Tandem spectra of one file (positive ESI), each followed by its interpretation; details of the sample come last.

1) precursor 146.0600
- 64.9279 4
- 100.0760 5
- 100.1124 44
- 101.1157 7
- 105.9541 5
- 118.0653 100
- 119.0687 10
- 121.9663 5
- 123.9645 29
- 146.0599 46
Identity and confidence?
Composition C9H8NO+; not identified further. Likely class: Indoles and derivatives. Confidence 1.00. RT 173 s.
Peak assignments: m/z 118.0653 C8H8N+; m/z 146.0599 C9H8NO+ (precursor)

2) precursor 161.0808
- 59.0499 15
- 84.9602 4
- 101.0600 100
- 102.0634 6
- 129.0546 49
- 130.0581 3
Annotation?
Likely formula C7H12O4 ([M+H]+, ion C7H13O4+). Confidence 1.00. RT 162 s.
Peak assignments: m/z 59.0499 C3H7O+; m/z 101.0600 C5H9O2+; m/z 129.0546 C6H9O3+
Possible structures for C7H12O4 [M+H]+ (probability): Dimethyl glutarate, COC(=O)CCCC(=O)OC 0.37; Methyl hexanedioate, COC(=O)CCCCC(=O)O 0.04; dimethyl 2-methylbutanedioate, COC(=O)CC(C)C(=O)OC 0.03; none of these 0.56

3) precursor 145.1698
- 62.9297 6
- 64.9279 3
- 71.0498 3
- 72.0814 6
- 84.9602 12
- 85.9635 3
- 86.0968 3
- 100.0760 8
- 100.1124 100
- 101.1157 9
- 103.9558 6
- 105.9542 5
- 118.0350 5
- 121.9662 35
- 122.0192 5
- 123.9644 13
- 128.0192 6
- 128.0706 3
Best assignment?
Likely formula C8H20N2 ([M+H]+, ion C8H21N2+). Likely class: Organonitrogen compounds. Confidence 0.92. RT 139 s.
Peak assignments: m/z 72.0814 C4H10N+; m/z 100.1124 C6H14N+
Possible structures for C8H20N2 [M+H]+ (probability): N,N'-diethylbutane-1,4-diamine, CCNCCCCNCC 0.27; none of these 0.73

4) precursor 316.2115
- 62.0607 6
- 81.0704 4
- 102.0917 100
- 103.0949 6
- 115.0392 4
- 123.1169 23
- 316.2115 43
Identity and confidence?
Likely formula C16H29NO5 ([M+H]+, ion C16H30NO5+). Likely class: Fatty Acyls. Confidence 0.91. RT 124 s.
Peak assignments: m/z 62.0607 C2H8NO+; m/z 102.0917 C5H12NO+; m/z 123.1169 C9H15+; m/z 316.2115 C16H30NO5+ (precursor)
Possible structures for C16H29NO5 [M+H]+ (probability): COC(=O)CCC(=O)OCCN1C(C)(C)CC(O)CC1(C)C 0.11; CC1(C)CC(OC(=O)CCCC(=O)O)CC(C)(C)N1CCO (in silico) 0.03; COC(=O)CCC(=O)OC1CC(C)(C)N(CCO)C(C)(C)C1 (in silico) 0.03; none of these 0.83

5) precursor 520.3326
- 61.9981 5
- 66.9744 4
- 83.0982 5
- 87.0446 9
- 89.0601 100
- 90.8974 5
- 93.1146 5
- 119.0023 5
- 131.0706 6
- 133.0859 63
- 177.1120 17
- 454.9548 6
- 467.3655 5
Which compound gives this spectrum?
Level 3: C22H46O12 | [M+NH4]+ | undecaethylene glycol or isomer | OCCOCCOCCOCCOCCOCCOCCOCCOCCOCCOCCO. (Organooxygen compounds). RT 159 s.
Peak assignments: m/z 87.0446 C4H7O2+; m/z 89.0601 C4H9O2+; m/z 131.0706 C6H11O3+; m/z 133.0859 C6H13O3+; m/z 177.1120 C8H17O4+

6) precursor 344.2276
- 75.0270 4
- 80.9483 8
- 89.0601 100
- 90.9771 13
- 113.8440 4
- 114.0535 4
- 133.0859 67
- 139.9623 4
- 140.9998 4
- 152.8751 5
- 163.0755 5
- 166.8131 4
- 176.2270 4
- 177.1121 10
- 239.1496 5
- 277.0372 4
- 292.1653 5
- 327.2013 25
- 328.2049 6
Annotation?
[M+NH4]+ of C14H30O8: heptaethylene glycol, OCCOCCOCCOCCOCCOCCOCCO. Likely class: Organooxygen compounds. Confidence 0.93. RT 130 s.
Peak assignments: m/z 89.0601 C4H9O2+ (piece *CCOCCO); m/z 133.0859 C6H13O3+ (piece *CCOCCOCCO); m/z 163.0755 C10H11O2+; m/z 177.1121 C8H17O4+ (piece *CCOCCOCCOCCO); m/z 239.1496 C10H23O6+ (piece *OCCOCCOCCOCCOCCO); m/z 327.2013 C14H31O8+
Possible structures for C14H30O8 [M+NH4]+ (probability): heptaethylene glycol, OCCOCCOCCOCCOCCOCCOCCO 0.93; none of these 0.07

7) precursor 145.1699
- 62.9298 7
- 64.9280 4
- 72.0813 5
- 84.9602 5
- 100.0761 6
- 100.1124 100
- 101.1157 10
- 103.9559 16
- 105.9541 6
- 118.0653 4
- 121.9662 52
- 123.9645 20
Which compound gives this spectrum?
Likely formula C8H20N2 ([M+H]+, ion C8H21N2+). Likely class: Organonitrogen compounds. Confidence 0.91. RT 179 s.
Peak assignments: m/z 72.0813 C4H10N+; m/z 100.1124 C6H14N+
Possible structures for C8H20N2 [M+H]+ (probability): N,N'-diethylbutane-1,4-diamine, CCNCCCCNCC 0.27; none of these 0.73

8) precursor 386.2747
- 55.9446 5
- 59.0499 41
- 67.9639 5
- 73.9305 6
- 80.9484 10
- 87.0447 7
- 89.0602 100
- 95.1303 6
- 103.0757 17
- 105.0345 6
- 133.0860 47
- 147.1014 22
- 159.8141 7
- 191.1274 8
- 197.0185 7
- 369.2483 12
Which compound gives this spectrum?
Likely formula C17H36O8 ([M+NH4]+, ion C17H40NO8+). Confidence 0.97. RT 169 s.
Peak assignments: m/z 59.0499 C3H7O+; m/z 87.0447 C4H7O2+; m/z 89.0602 C4H9O2+; m/z 103.0757 C5H11O2+; m/z 105.0345 C7H5O+; m/z 133.0860 C6H13O3+; m/z 147.1014 C7H15O3+; m/z 191.1274 C9H19O4+; m/z 369.2483 C17H37O8+

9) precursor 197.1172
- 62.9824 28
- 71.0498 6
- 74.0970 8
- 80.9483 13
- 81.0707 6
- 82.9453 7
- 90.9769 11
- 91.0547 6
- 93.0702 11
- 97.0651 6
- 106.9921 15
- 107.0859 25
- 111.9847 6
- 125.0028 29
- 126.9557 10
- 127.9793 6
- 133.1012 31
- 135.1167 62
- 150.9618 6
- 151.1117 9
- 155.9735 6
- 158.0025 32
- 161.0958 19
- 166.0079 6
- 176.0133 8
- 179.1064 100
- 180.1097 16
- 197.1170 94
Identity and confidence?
Likely formula C11H16O3 ([M+H]+, ion C11H17O3+). Confidence 0.91. RT 170 s.
Peak assignments: m/z 71.0498 C4H7O+; m/z 81.0707 C6H9+; m/z 91.0547 C7H7+; m/z 93.0702 C7H9+; m/z 97.0651 C6H9O+; m/z 107.0859 C8H11+; m/z 133.1012 C10H13+; m/z 135.1167 C10H15+; m/z 151.1117 C10H15O+; m/z 161.0958 C11H13O+; m/z 179.1064 C11H15O2+; m/z 197.1170 C11H17O3+ (precursor)
Possible structures for C11H16O3 [M+H]+ (probability): Loliolide, CC1(C)CC(O)CC2(C)OC(=O)C=C12 0.35; CC1(C)CCC(O)C2(C)OC(=O)C=C12 (in silico) 0.04; none of these 0.61

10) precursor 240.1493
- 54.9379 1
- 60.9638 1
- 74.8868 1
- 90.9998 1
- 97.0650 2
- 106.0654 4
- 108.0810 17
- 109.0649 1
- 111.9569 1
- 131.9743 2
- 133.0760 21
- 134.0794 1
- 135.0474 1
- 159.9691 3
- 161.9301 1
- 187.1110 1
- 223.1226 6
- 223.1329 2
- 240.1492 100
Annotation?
[M+H]+ of C15H17N3: Ditolylguanidine, Cc1ccccc1N=C(N)Nc1ccccc1C. Likely class: Benzene and substituted derivatives. Confidence 0.93. RT 177 s.
Peak assignments: m/z 106.0654 C7H8N+ (piece *Nc1ccccc1C); m/z 108.0810 C7H10N+ (piece *Nc1ccccc1C); m/z 133.0760 C8H9N2+ (piece *C(N)=Nc1ccccc1C); m/z 223.1226 C15H15N2+; m/z 240.1492 C15H18N3+ (precursor)
Possible structures for C15H17N3 [M+H]+ (probability): Ditolylguanidine, Cc1ccccc1N=C(N)Nc1ccccc1C 0.93; none of these 0.07

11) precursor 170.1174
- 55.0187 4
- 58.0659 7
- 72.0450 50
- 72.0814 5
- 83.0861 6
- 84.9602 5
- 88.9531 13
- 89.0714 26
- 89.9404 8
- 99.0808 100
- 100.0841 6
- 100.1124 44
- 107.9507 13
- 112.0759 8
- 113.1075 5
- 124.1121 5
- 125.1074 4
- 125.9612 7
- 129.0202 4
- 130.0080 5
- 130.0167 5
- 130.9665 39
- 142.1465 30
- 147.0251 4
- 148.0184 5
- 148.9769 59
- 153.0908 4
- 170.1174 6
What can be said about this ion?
Likely formula C9H15NO2 ([M+H]+, ion C9H16NO2+). Confidence 0.93. RT 121 s.
Peak assignments: m/z 55.0187 C3H3O+; m/z 58.0659 C3H8N+; m/z 72.0450 C3H6NO+; m/z 72.0814 C4H10N+; m/z 83.0861 C6H11+; m/z 99.0808 C6H11O+; m/z 100.1124 C6H14N+; m/z 112.0759 C6H10NO+; m/z 124.1121 C8H14N+; m/z 153.0908 C9H13O2+; m/z 170.1174 C9H16NO2+ (precursor)
Possible structures for C9H15NO2 [M+H]+ (probability): Diacetone acrylamide, C=CC(=O)NC(C)(C)CC(C)=O 0.24; N-prop-2-enoylhexanamide, C=CC(=O)NC(=O)CCCCC 0.05; none of these 0.71

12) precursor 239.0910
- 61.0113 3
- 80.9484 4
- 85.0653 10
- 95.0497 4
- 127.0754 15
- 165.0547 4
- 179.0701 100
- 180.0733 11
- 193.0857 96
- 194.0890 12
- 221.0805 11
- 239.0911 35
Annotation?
Likely formula C12H14O5 ([M+H]+, ion C12H15O5+). Confidence 0.96. RT 163 s.
Peak assignments: m/z 85.0653 C5H9O+; m/z 95.0497 C6H7O+; m/z 127.0754 C7H11O2+; m/z 165.0547 C9H9O3+; m/z 179.0701 C10H11O3+; m/z 193.0857 C11H13O3+; m/z 221.0805 C12H13O4+; m/z 239.0911 C12H15O5+ (precursor)
Possible structures for C12H14O5 [M+H]+ (probability): 3-carboxy-4-methyl-5-propylene-2-furanpropanoic acid, CC=Cc1oc(CCC(=O)O)c(C(=O)O)c1C 0.20; 3,4-dimethyl-5-carboxyethyl-2-furanacrylic acid, Cc1c(C=CC(=O)O)oc(CCC(=O)O)c1C 0.14; CC1=CC(=O)C(CC(=O)O)(CC(=O)O)C(C)=C1 0.04; CC1=CC=C(C)C(CC(=O)O)(CC(=O)O)C1=O 0.03; none of these 0.59

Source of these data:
Sample origin: Homo sapiens
Mass spectrometer: Q Exactive
Study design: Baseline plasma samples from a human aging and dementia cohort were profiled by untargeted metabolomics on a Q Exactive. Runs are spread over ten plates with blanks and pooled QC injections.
Material: blood plasma
Study: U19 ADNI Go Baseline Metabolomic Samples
